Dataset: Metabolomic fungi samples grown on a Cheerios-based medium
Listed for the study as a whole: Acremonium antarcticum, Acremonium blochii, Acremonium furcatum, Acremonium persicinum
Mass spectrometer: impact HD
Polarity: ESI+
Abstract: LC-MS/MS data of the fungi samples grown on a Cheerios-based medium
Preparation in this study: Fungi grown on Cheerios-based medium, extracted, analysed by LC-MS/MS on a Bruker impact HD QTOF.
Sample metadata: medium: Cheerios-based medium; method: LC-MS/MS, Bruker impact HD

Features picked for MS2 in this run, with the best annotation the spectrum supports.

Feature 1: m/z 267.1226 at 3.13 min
**+++ over 30%** 111.080 [C7H11O+ (C7H8O4 lost)] 139.075 [C8H11O2+ (C6H8O3 lost)] 167.070 [C9H11O3+ (C5H8O2 lost)] 169.085 [C9H13O3+ (C5H6O2 lost)] 225.111 [C12H17O4+ (C2H2O lost)]
**++ 5 to 30%** 121.064 [C8H9O+ (C6H10O4 lost)] 123.079 149.060 [C9H9O2+ (C5H10O3 lost)] 151.073 168.076
Interpretation: C14H19O5+; most likely C14H18O5 as [M+H]+. No structure assigned. Likely class: Pyrans. Estimated probability 0.99.
Structure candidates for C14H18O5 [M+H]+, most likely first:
CC(=O)C(C)C(=O)C(C)c1oc(=O)c(C)c(O)c1C (in silico), p=0.15
not listed, p=0.85

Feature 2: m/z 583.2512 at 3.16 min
**+++ over 30%** 303.120
**++ 5 to 30%** 301.105 304.123 305.135 [C15H22NaO5+]
**+ up to 5%** 302.108 306.139
Interpretation: Ion formula C30H40NaO10+; adduct and structure open. Estimated probability 0.98.

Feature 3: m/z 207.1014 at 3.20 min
**+++ over 30%** 143.085 [C11H11+ (CH2O2 + H2O lost)] 174.068 [C11H10O2+•] 176.070 189.091 [C12H13O2+ (H2O lost)]
**++ 5 to 30%** 128.061 [C10H8+•] 131.050 [C9H7O+ (C3H8O2 lost)] 137.059 [C8H9O2+ (C4H6O lost)] 146.072 [C10H10O+•] 177.055 [C10H9O3+ (C2H6 lost)] 207.101 [C12H15O3+ (precursor)]
Interpretation: C12H15O3+; most likely C12H14O3 as [M+H]+. No structure assigned. Estimated probability 0.93.
Structure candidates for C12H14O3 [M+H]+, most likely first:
7,8-dihydroxy-4,5-dimethyl-3,4-dihydro-2H-naphthalen-1-one, Cc1cc(O)c(O)c2c1C(C)CCC2=O, p=0.09
Cc1c(O)cc(O)c2c1C(C)C(C)C2=O (in silico), p=0.03
not listed, p=0.88

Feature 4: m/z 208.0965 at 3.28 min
**+++ over 30%** 80.049 [C5H6N+ (C6H8O3 lost)] 108.044 [C6H6NO+ (C5H8O2 lost)] 120.080 [C8H10N+ (C3H4O3 lost)] 143.085 151.075 [C9H11O2+ (C2H3NO lost)] 174.068 [C11H10O2+•] 176.071 [C10H10NO2+ (CH4O lost)] 189.090
**++ 5 to 30%** 128.061 [C10H8+•] 177.055 [C10H9O3+ (CH5N lost)]
Interpretation: C11H14NO3+; most likely C11H13NO3 as [M+H]+. No structure assigned. Estimated probability 0.85.
Structure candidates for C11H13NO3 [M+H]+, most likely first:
N-acetylphenylalanine, CC(=O)NC(Cc1ccccc1)C(=O)O, p=0.16
not listed, p=0.84

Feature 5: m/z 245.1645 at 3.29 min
**+++ over 30%** 160.075 [C10H10NO+ (C5H11N lost)] 171.092 [C11H11N2+ (C4H10O lost)] 200.106 [C13H14NO+ (C2H7N lost)] 228.138 [C15H18NO+ (NH3 lost)]
**++ 5 to 30%** 144.081 [C10H10N+ (C5H11NO lost)] 154.065 157.085 159.067 [C10H9NO+•] 168.080 [C12H10N+ (C3H11NO lost)] 185.082
Interpretation: Ion formula probably C15H21N2O+. Estimated probability 0.71.
